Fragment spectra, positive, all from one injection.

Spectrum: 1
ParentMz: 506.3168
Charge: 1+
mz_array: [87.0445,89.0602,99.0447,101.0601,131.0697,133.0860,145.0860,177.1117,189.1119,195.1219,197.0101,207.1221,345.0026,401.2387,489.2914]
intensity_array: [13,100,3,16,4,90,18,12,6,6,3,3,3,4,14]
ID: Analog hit: undecaethylene glycol | OCCOCCOCCOCCOCCOCCOCCOCCOCCOCCOCCO | [M+NH4]+ | delta -14.0157 | -CH2. That gives C21H44O12 ([M+NH4]+). Reads as one CH2 fewer (demethylated form or lower homolog). The formula is firmer than the structure. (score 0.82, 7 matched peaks). RT = 3.7 min.
Fragment ions: 489.2914 C21H45O12+ (loss of NH3); 177.1117 C8H17O4+; 133.0860 C6H13O3+; 131.0697 C6H11O3+; 89.0602 C4H9O2+; 87.0445 C4H7O2+

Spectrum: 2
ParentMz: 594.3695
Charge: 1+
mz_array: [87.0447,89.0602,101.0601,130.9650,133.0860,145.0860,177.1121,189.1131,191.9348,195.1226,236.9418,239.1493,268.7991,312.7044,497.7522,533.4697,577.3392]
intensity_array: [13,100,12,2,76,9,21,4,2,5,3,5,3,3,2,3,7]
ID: Likely formula C25H52O14 ([M+NH4]+, ion C25H56NO14+). Likely class: Glycerolipids. Confidence 0.97. RT = 4.1 min.
Fragment ions: 239.1493 C10H23O6+; 195.1226 C8H19O5+; 189.1131 C9H17O4+; 177.1121 C8H17O4+; 145.0860 C7H13O3+; 133.0860 C6H13O3+; 101.0601 C5H9O2+; 89.0602 C4H9O2+; 87.0447 C4H7O2+
Structure candidates for C25H52O14 [M+NH4]+, most likely first: 7% OCCOCCOCCOCCOCCOCCOCC(O)COCCOCCOCCOCCOCCO (in silico); 5% OCCOCCOCCOCCOCCOCCOCCOCCOCCOCCOCCOCC(O)CO (in silico); 4% COC(O)COCCOCCOCCOCCOCCOCCOCCOCCOCCOCCOCCO; 3% OCCOCCOCCOCCOCCOCCOCCOCC(O)COCCOCCOCCOCCO (in silico); 81% not listed

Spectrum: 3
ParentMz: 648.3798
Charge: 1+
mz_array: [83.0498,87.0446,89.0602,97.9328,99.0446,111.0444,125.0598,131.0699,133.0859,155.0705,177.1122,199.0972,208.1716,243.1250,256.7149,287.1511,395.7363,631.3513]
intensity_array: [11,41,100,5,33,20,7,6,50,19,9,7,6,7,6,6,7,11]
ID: Likely formula C28H54O15 ([M+NH4]+, ion C28H58NO15+). Confidence 0.95. RT = 4.5 min.
Fragment ions: 199.0972 C10H15O4+; 177.1122 C8H17O4+; 155.0705 C8H11O3+; 133.0859 C6H13O3+; 131.0699 C6H11O3+; 125.0598 C7H9O2+; 111.0444 C6H7O2+; 99.0446 C5H7O2+; 89.0602 C4H9O2+; 87.0446 C4H7O2+; 83.0498 C5H7O+
Structure candidates for C28H54O15 [M+NH4]+, most likely first: 14% OCCOCCOCCOCCOCCOCCOC1COC2C(OCCOCCOCCOCCOCCO)COC12 (in silico); 86% not listed

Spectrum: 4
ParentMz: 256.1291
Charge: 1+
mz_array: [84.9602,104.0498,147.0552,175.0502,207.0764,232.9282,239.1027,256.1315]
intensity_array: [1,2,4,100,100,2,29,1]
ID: Likely formula C11H14N2O4 ([M+NH4]+, ion C11H18N3O4+). Likely class: Benzene and substituted derivatives. Confidence 0.98. RT = 4.8 min.
Fragment ions: 256.1315 C11H18N3O4+ (precursor); 239.1027 C11H15N2O4+ (loss of NH3); 207.0764 C10H11N2O3+ (loss of CH7NO); 175.0502 C9H7N2O2+ (loss of C2H11NO2)
Structure candidates for C11H14N2O4 [M+NH4]+, most likely first: 21% Obtucarbamate A, COC(=O)Nc1ccc(C)c(NC(=O)OC)c1; 4% Obtucarbamate B, COC(=O)Nc1cccc(NC(=O)OC)c1C; 75% not listed

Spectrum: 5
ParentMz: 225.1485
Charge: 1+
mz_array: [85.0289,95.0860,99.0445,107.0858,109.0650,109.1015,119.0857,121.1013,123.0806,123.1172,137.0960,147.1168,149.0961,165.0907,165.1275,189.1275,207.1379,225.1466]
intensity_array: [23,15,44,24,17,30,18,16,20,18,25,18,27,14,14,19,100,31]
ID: Level 3: related to the [M+H]+ ion of 7-methylidene-10-oxo-4-propan-2-ylundec-5-enoic acid, C=C(C=CC(CCC(=O)O)C(C)C)CCC(C)=O, with -C2H4 (-28.0313 Da). Formula C13H20O3, [M+H]+. The formula is firmer than the structure. RT = 5.2 min.
Fragment ions: 225.1466 C13H21O3+ (precursor); 207.1379 C13H19O2+ (loss of H2O); 189.1275 C13H17O+ (loss of 2 H2O); 165.1275 C11H17O+ (loss of C2H4O2); 165.0907 C10H13O2+ (loss of C3H8O); 149.0961 C10H13O+ (loss of C3H8O2); 147.1168 C11H15+ (loss of C2H6O3); 137.0960 C9H13O+ (loss of C4H8O2); 123.0806 C8H11O+; 119.0857 C9H11+; 109.1015 C8H13+; 109.0650 C7H9O+; 107.0858 C8H11+; 99.0445 C5H7O2+; 95.0860 C7H11+

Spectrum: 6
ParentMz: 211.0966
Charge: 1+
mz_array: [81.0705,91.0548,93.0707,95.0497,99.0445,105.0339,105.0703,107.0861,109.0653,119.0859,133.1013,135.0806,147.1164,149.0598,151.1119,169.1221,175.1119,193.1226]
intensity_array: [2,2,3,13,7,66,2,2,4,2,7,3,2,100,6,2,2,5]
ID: The ion is C11H15O4+. Likely class: Benzene and substituted derivatives. Confidence 1.00. RT = 5.5 min.
Fragment ions: 149.0598 C9H9O2+ (loss of C2H6O2); 133.1013 C10H13+ (loss of CH2O4); 105.0339 C7H5O+; 99.0445 C5H7O2+; 95.0497 C6H7O+

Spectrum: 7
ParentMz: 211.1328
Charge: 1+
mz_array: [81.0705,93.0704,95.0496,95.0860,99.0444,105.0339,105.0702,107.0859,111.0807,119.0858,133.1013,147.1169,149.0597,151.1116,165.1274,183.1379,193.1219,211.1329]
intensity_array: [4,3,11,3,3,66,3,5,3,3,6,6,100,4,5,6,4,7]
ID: The ion is C12H19O3+. Confidence 1.00. RT = 5.8 min.
Fragment ions: 211.1329 C12H19O3+ (precursor); 193.1219 C12H17O2+ (loss of H2O); 183.1379 C11H19O2+ (loss of CO); 165.1274 C11H17O+ (loss of CH2O2); 151.1116 C10H15O+ (loss of C2H4O2); 149.0597 C9H9O2+ (loss of C3H10O); 147.1169 C11H15+ (loss of CH2O2 + H2O); 133.1013 C10H13+ (loss of C2H6O3); 107.0859 C8H11+; 105.0339 C7H5O+; 95.0496 C6H7O+; 81.0705 C6H9+

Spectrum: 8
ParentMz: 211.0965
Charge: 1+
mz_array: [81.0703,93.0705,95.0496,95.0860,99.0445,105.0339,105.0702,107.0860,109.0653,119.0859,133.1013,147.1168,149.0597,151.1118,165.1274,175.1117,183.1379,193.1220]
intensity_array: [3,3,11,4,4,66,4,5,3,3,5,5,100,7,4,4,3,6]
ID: The ion is C11H15O4+. Likely class: Benzene and substituted derivatives. Confidence 1.00. RT = 5.9 min.
Fragment ions: 149.0597 C9H9O2+ (loss of C2H6O2); 133.1013 C10H13+ (loss of CH2O4); 107.0860 C8H11+; 105.0339 C7H5O+; 99.0445 C5H7O2+; 95.0496 C6H7O+

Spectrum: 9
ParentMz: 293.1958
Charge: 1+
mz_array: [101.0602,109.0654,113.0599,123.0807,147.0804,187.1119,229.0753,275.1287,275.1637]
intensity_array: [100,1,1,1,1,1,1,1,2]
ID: Likely formula C14H28O6 ([M+H]+, ion C14H29O6+). Confidence 0.97. RT = 6.0 min.
Fragment ions: 101.0602 C5H9O2+
Structure candidates for C14H28O6 [M+H]+, most likely first: 5% CCC(=O)OCCOCCOCCOCCOC(C)C (in silico); 4% CC(=O)OCC(C)OCC(C)OCC(C)OCC(C)O (in silico); 3% CC(=O)OC(C)COC(C)COC(C)COC(C)CO (in silico); 88% not listed

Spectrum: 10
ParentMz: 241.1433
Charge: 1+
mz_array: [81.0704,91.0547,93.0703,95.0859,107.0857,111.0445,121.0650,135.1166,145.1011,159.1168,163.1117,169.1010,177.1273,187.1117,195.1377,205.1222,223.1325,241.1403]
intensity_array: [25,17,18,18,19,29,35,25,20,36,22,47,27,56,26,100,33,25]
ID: Likely formula C13H20O4 ([M+H]+, ion C13H21O4+). Confidence 0.80. RT = 6.6 min.
Fragment ions: 223.1325 C13H19O3+ (loss of H2O); 205.1222 C13H17O2+ (loss of 2 H2O); 195.1377 C12H19O2+ (loss of CH2O2); 187.1117 C13H15O+ (loss of 3 H2O); 177.1273 C12H17O+ (loss of CH2O2 + H2O); 169.1010 C13H13+ (loss of H8O4); 163.1117 C11H15O+ (loss of C2H6O3); 159.1168 C12H15+ (loss of CH6O4); 145.1011 C11H13+ (loss of C2H8O4); 135.1166 C10H15+; 121.0650 C8H9O+; 111.0445 C6H7O2+; 107.0857 C8H11+; 95.0859 C7H11+; 93.0703 C7H9+; 91.0547 C7H7+; 81.0704 C6H9+

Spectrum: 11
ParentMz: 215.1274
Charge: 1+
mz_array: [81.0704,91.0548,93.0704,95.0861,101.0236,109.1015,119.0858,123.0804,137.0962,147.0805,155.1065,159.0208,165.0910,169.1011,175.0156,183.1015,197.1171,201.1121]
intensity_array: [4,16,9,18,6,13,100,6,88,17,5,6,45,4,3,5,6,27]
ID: The ion is C11H19O4+. Confidence 1.00. RT = 6.7 min.
Fragment ions: 201.1121 C10H17O4+ (loss of CH2); 197.1171 C11H17O3+ (loss of H2O); 183.1015 C10H15O3+ (loss of CH4O); 165.0910 C10H13O2+ (loss of CH6O2); 155.1065 C9H15O2+ (loss of C2H4O2); 147.0805 C10H11O+ (loss of CH8O3); 137.0962 C9H13O+ (loss of C2H6O3); 123.0804 C8H11O+ (loss of C3H8O3); 119.0858 C9H11+ (loss of C2H8O4); 109.1015 C8H13+; 101.0236 C4H5O3+; 95.0861 C7H11+; 93.0704 C7H9+; 91.0548 C7H7+

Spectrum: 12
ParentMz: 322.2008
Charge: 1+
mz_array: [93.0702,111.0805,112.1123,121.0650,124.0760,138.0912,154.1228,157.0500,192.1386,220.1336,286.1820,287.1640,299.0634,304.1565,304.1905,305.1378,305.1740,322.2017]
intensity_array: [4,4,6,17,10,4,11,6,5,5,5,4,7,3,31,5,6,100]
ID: The ion is C18H28NO4+. Confidence 0.99. RT = 6.9 min.
Fragment ions: 322.2017 C18H28NO4+ (precursor); 304.1905 C18H26NO3+ (loss of H2O); 287.1640 C18H23O3+ (loss of H2O + NH3); 286.1820 C18H24NO2+ (loss of 2 H2O); 220.1336 C13H18NO2+; 192.1386 C12H18NO+; 157.0500 C7H9O4+; 154.1228 C9H16NO+; 138.0912 C8H12NO+; 124.0760 C7H10NO+; 121.0650 C8H9O+; 112.1123 C7H14N+; 111.0805 C7H11O+; 93.0702 C7H9+

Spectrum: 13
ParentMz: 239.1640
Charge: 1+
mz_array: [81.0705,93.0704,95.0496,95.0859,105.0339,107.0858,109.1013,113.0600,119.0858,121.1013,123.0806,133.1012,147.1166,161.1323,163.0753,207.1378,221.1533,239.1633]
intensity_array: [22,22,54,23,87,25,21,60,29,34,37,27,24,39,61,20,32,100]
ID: Likely formula C14H22O3 ([M+H]+, ion C14H23O3+). Confidence 0.73. RT = 7.1 min.
Fragment ions: 239.1633 C14H23O3+ (precursor); 221.1533 C14H21O2+ (loss of H2O); 207.1378 C13H19O2+ (loss of CH4O); 161.1323 C12H17+ (loss of C2H6O3); 147.1166 C11H15+ (loss of C3H8O3); 133.1012 C10H13+; 123.0806 C8H11O+; 119.0858 C9H11+; 113.0600 C6H9O2+; 109.1013 C8H13+; 107.0858 C8H11+; 105.0339 C7H5O+; 95.0859 C7H11+; 95.0496 C6H7O+; 93.0704 C7H9+; 81.0705 C6H9+

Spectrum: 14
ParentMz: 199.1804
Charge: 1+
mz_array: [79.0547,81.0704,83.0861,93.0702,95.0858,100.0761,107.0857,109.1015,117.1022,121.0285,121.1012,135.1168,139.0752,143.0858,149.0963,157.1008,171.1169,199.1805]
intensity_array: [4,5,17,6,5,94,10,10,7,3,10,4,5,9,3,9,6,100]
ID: Likely formula C11H22N2O ([M+H]+, ion C11H23N2O+). Confidence 0.96. RT = 7.5 min.
Fragment ions: 199.1805 C11H23N2O+ (precursor); 135.1168 C10H15+ (loss of CH8N2O); 117.1022 C5H13N2O+ (loss of C6H10); 109.1015 C8H13+ (loss of C3H10N2O); 107.0857 C8H11+ (loss of C3H12N2O); 100.0761 C5H10NO+ (loss of C6H13N); 95.0858 C7H11+; 93.0702 C7H9+; 83.0861 C6H11+; 81.0704 C6H9+

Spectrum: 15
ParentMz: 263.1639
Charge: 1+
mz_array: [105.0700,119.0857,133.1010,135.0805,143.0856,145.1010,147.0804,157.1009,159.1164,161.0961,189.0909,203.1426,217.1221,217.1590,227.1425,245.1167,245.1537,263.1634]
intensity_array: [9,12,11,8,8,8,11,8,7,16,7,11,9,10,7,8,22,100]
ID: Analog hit: parthenolide | C=C1C(=O)OC2C1CCC(C)=CCCC1(C)OC21 | [M+H]+ | delta +14.0157 | +CH2. Formula C16H22O3, [M+H]+. Probably one more CH2 (methylated form or homolog); the site is not known. The formula is firmer than the structure. RT = 7.5 min.
Fragment ions: 263.1634 C16H23O3+ (precursor); 245.1537 C16H21O2+ (loss of H2O); 217.1590 C15H21O+ (loss of CH2O2); 217.1221 C14H17O2+ (loss of C2H6O); 203.1426 C14H19O+ (loss of C2H4O2); 189.0909 C12H13O2+ (loss of C4H10O); 161.0961 C11H13O+; 159.1164 C12H15+; 157.1009 C12H13+; 147.0804 C10H11O+; 145.1010 C11H13+; 143.0856 C11H11+; 135.0805 C9H11O+; 133.1010 C10H13+; 119.0857 C9H11+; 105.0700 C8H9+

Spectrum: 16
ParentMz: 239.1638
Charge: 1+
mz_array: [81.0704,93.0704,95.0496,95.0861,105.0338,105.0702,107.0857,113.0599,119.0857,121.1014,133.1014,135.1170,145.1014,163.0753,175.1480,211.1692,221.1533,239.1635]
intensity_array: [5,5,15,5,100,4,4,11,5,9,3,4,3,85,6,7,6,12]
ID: The ion is C14H23O3+. Confidence 0.96. RT = 7.6 min.
Fragment ions: 239.1635 C14H23O3+ (precursor); 221.1533 C14H21O2+ (loss of H2O); 211.1692 C13H23O2+ (loss of CO); 175.1480 C13H19+ (loss of CH2O2 + H2O); 119.0857 C9H11+; 113.0599 C6H9O2+; 105.0702 C8H9+; 105.0338 C7H5O+; 95.0861 C7H11+; 95.0496 C6H7O+; 93.0704 C7H9+; 81.0704 C6H9+

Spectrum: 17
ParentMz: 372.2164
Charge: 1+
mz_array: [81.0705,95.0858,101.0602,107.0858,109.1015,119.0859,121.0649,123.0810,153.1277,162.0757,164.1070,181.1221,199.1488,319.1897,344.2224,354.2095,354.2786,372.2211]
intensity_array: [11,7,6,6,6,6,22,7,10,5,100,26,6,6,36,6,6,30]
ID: The ion is C22H30NO4+. Confidence 0.98. RT = 8.1 min.
Fragment ions: 372.2211 C22H30NO4+ (precursor); 344.2224 C21H30NO3+ (loss of CO); 199.1488 C15H19+; 181.1221 C11H17O2+; 164.1070 C10H14NO+; 162.0757 C6H12NO4+; 153.1277 C10H17O+; 123.0810 C8H11O+; 121.0649 C8H9O+; 119.0859 C9H11+; 109.1015 C8H13+; 107.0858 C8H11+; 101.0602 C5H9O2+; 95.0858 C7H11+; 81.0705 C6H9+

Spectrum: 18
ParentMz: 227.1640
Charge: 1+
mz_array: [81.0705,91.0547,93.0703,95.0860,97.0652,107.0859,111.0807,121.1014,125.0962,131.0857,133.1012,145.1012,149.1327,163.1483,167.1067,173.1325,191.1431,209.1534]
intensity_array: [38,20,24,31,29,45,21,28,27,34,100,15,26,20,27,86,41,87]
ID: The ion is C13H23O3+. Confidence 1.00. RT = 8.1 min.
Fragment ions: 209.1534 C13H21O2+ (loss of H2O); 191.1431 C13H19O+ (loss of 2 H2O); 173.1325 C13H17+ (loss of 3 H2O); 167.1067 C10H15O2+ (loss of C3H8O); 163.1483 C12H19+ (loss of CH2O2 + H2O); 149.1327 C11H17+ (loss of C2H6O3); 145.1012 C11H13+ (loss of C2H10O3); 133.1012 C10H13+ (loss of C3H10O3); 131.0857 C10H11+ (loss of C3H12O3); 125.0962 C8H13O+; 111.0807 C7H11O+; 107.0859 C8H11+; 97.0652 C6H9O+; 95.0860 C7H11+; 93.0703 C7H9+; 91.0547 C7H7+; 81.0705 C6H9+

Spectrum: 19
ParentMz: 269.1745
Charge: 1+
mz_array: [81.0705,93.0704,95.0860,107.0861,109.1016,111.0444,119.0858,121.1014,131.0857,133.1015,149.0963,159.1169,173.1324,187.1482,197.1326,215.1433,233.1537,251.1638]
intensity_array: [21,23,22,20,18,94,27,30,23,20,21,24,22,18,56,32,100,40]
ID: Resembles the [M+H-H2O]+ spectrum of FA 18:2;O3 (m/z 311.2217); the precursor differs by -C3H6. Ion formula C15H25O4+. The scaffold is a hypothesis. RT = 8.4 min.
Fragment ions: 251.1638 C15H23O3+ (loss of H2O); 233.1537 C15H21O2+ (loss of 2 H2O); 215.1433 C15H19O+ (loss of 3 H2O); 197.1326 C15H17+ (loss of H8O4); 187.1482 C14H19+ (loss of CH6O4); 173.1324 C13H17+ (loss of C2H8O4); 159.1169 C12H15+; 149.0963 C10H13O+; 133.1015 C10H13+; 131.0857 C10H11+; 119.0858 C9H11+; 109.1016 C8H13+; 107.0861 C8H11+; 95.0860 C7H11+; 93.0704 C7H9+; 81.0705 C6H9+

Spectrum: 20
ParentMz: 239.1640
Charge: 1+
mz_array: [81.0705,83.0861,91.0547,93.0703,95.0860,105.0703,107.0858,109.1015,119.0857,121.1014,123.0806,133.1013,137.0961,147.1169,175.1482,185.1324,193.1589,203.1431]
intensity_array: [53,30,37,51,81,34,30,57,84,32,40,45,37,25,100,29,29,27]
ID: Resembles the [M+H-H2O]+ spectrum of Brassylic acid (O=C(O)CCCCCCCCCCCC(=O)O, m/z 227.1642); the precursor differs by +C. Ion formula C14H23O3+. The link is tentative. RT = 8.5 min.
Fragment ions: 203.1431 C14H19O+ (loss of 2 H2O); 193.1589 C13H21O+ (loss of CH2O2); 185.1324 C14H17+ (loss of 3 H2O); 175.1482 C13H19+ (loss of CH2O2 + H2O); 147.1169 C11H15+ (loss of C3H8O3); 137.0961 C9H13O+; 133.1013 C10H13+; 123.0806 C8H11O+; 119.0857 C9H11+; 109.1015 C8H13+; 107.0858 C8H11+; 105.0703 C8H9+; 95.0860 C7H11+; 93.0703 C7H9+; 91.0547 C7H7+; 83.0861 C6H11+; 81.0705 C6H9+

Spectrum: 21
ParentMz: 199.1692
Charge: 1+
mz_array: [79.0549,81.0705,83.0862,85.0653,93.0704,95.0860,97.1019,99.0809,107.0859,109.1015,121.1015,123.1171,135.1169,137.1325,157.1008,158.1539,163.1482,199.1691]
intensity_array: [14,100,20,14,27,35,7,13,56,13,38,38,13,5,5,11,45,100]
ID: The ion is C12H23O2+. Confidence 1.00. RT = 8.5 min.
Fragment ions: 199.1691 C12H23O2+ (precursor); 163.1482 C12H19+ (loss of 2 H2O); 137.1325 C10H17+ (loss of C2H6O2); 135.1169 C10H15+ (loss of C2H8O2); 123.1171 C9H15+ (loss of C3H8O2); 109.1015 C8H13+ (loss of C4H10O2); 107.0859 C8H11+ (loss of C4H12O2); 99.0809 C6H11O+; 97.1019 C7H13+; 95.0860 C7H11+; 93.0704 C7H9+; 85.0653 C5H9O+; 83.0862 C6H11+; 81.0705 C6H9+; 79.0549 C6H7+

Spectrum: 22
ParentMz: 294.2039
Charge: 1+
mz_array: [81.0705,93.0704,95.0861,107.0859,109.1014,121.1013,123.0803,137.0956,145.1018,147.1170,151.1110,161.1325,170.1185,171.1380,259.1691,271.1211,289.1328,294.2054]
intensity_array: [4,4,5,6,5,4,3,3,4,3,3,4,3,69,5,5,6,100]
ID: Likely formula C15H29NO3 ([M+Na]+, ion C15H29NNaO3+). Another ion of the same compound would help confirm this. Confidence 0.92. RT = 8.7 min.
Fragment ions: 294.2054 C15H29NNaO3+ (precursor); 171.1380 C10H19O2+; 170.1185 C9H16NO2+; 161.1325 C12H17+; 147.1170 C11H15+; 145.1018 C11H13+; 137.0956 C9H13O+; 123.0803 C8H11O+; 109.1014 C8H13+; 107.0859 C8H11+; 95.0861 C7H11+; 93.0704 C7H9+; 81.0705 C6H9+

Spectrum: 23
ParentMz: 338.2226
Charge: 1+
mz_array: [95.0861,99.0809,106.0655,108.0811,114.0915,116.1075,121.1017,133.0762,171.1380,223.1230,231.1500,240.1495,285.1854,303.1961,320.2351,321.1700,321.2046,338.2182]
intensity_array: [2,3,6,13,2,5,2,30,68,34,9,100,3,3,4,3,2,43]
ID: Likely formula C21H27N3O ([M+H]+, ion C21H28N3O+). Likely class: Benzene and substituted derivatives. Confidence 0.96. RT = 8.8 min.
Fragment ions: 240.1495 C15H18N3+ (loss of C6H10O); 231.1500 C14H19N2O+; 223.1230 C15H15N2+; 133.0762 C8H9N2+; 116.1075 C6H14NO+; 108.0811 C7H10N+; 106.0655 C7H8N+
Structure candidates for C21H27N3O [M+H]+, most likely first: 15% CCCCCC(=O)NC(=Nc1ccc(C)cc1)Nc1ccc(C)cc1 (in silico); 85% not listed

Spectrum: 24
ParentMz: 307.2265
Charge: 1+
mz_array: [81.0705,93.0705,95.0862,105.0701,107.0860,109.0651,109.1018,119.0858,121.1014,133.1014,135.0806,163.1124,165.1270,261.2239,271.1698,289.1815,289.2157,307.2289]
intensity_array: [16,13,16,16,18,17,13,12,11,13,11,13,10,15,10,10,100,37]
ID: The ion is C19H31O3+. Confidence 1.00. RT = 8.8 min.
Fragment ions: 307.2289 C19H31O3+ (precursor); 289.2157 C19H29O2+ (loss of H2O); 165.1270 C11H17O+; 163.1124 C11H15O+; 135.0806 C9H11O+; 133.1014 C10H13+; 119.0858 C9H11+; 109.1018 C8H13+; 109.0651 C7H9O+; 107.0860 C8H11+; 105.0701 C8H9+; 95.0862 C7H11+; 93.0705 C7H9+; 81.0705 C6H9+

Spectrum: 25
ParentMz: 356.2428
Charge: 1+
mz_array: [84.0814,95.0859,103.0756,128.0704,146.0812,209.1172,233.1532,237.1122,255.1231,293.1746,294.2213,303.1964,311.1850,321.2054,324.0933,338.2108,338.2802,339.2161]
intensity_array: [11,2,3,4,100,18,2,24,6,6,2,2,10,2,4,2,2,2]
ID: The ion is C19H34NO5+. Confidence 0.94. RT = 9.1 min.
Fragment ions: 311.1850 C17H27O5+ (loss of C2H7N); 293.1746 C17H25O4+ (loss of C2H9NO); 255.1231 C13H19O5+; 209.1172 C12H17O3+; 146.0812 C6H12NO3+; 84.0814 C5H10N+

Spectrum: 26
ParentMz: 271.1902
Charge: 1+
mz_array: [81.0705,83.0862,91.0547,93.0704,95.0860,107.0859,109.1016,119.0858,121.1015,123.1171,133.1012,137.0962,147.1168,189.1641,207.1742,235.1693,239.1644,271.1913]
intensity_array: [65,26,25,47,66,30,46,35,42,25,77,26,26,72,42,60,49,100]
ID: The ion is C15H27O4+. Confidence 1.00. RT = 9.2 min.
Fragment ions: 271.1913 C15H27O4+ (precursor); 239.1644 C14H23O3+ (loss of CH4O); 235.1693 C15H23O2+ (loss of 2 H2O); 207.1742 C14H23O+ (loss of CH2O2 + H2O); 189.1641 C14H21+ (loss of CH6O4); 147.1168 C11H15+; 137.0962 C9H13O+; 133.1012 C10H13+; 123.1171 C9H15+; 119.0858 C9H11+; 109.1016 C8H13+; 107.0859 C8H11+; 95.0860 C7H11+; 93.0704 C7H9+; 91.0547 C7H7+; 83.0862 C6H11+; 81.0705 C6H9+

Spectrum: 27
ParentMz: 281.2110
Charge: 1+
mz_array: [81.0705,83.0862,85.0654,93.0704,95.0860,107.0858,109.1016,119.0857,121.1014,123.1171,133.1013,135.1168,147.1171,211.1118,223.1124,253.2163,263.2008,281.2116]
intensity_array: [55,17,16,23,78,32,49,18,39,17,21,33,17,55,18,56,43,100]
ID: The ion is C17H29O3+. Confidence 1.00. RT = 9.6 min.
Fragment ions: 281.2116 C17H29O3+ (precursor); 263.2008 C17H27O2+ (loss of H2O); 253.2163 C16H29O2+ (loss of CO); 147.1171 C11H15+; 135.1168 C10H15+; 133.1013 C10H13+; 123.1171 C9H15+; 119.0857 C9H11+; 109.1016 C8H13+; 107.0858 C8H11+; 95.0860 C7H11+; 93.0704 C7H9+; 85.0654 C5H9O+; 83.0862 C6H11+; 81.0705 C6H9+

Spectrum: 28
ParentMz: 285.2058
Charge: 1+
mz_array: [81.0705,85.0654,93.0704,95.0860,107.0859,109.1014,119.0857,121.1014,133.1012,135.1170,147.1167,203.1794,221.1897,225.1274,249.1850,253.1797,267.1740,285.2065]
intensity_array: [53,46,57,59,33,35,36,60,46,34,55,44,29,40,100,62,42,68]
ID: The ion is C16H29O4+. Confidence 1.00. RT = 9.6 min.
Fragment ions: 285.2065 C16H29O4+ (precursor); 253.1797 C15H25O3+ (loss of CH4O); 249.1850 C16H25O2+ (loss of 2 H2O); 221.1897 C15H25O+ (loss of CH2O2 + H2O); 203.1794 C15H23+ (loss of CH6O4); 147.1167 C11H15+; 135.1170 C10H15+; 133.1012 C10H13+; 119.0857 C9H11+; 109.1014 C8H13+; 107.0859 C8H11+; 95.0860 C7H11+; 93.0704 C7H9+; 85.0654 C5H9O+; 81.0705 C6H9+

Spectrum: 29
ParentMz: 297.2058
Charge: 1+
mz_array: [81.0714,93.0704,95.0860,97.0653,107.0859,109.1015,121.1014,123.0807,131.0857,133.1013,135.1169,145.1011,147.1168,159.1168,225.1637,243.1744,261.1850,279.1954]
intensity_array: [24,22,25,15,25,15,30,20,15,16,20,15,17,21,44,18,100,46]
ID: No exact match. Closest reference: FA 18:2;O3 ([M+H-H2O]+ 311.2217), shifted by -14.0157 (-CH2). Ion formula C17H29O4+. The link is tentative. RT = 9.7 min.
Fragment ions: 279.1954 C17H27O3+ (loss of H2O); 261.1850 C17H25O2+ (loss of 2 H2O); 243.1744 C17H23O+ (loss of 3 H2O); 225.1637 C17H21+ (loss of H8O4); 159.1168 C12H15+; 147.1168 C11H15+; 145.1011 C11H13+; 135.1169 C10H15+; 133.1013 C10H13+; 131.0857 C10H11+; 123.0807 C8H11O+; 109.1015 C8H13+; 107.0859 C8H11+; 97.0653 C6H9O+; 95.0860 C7H11+; 93.0704 C7H9+

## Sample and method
Source given for the study: environmental samples
Acquired on: Q Exactive
Preparation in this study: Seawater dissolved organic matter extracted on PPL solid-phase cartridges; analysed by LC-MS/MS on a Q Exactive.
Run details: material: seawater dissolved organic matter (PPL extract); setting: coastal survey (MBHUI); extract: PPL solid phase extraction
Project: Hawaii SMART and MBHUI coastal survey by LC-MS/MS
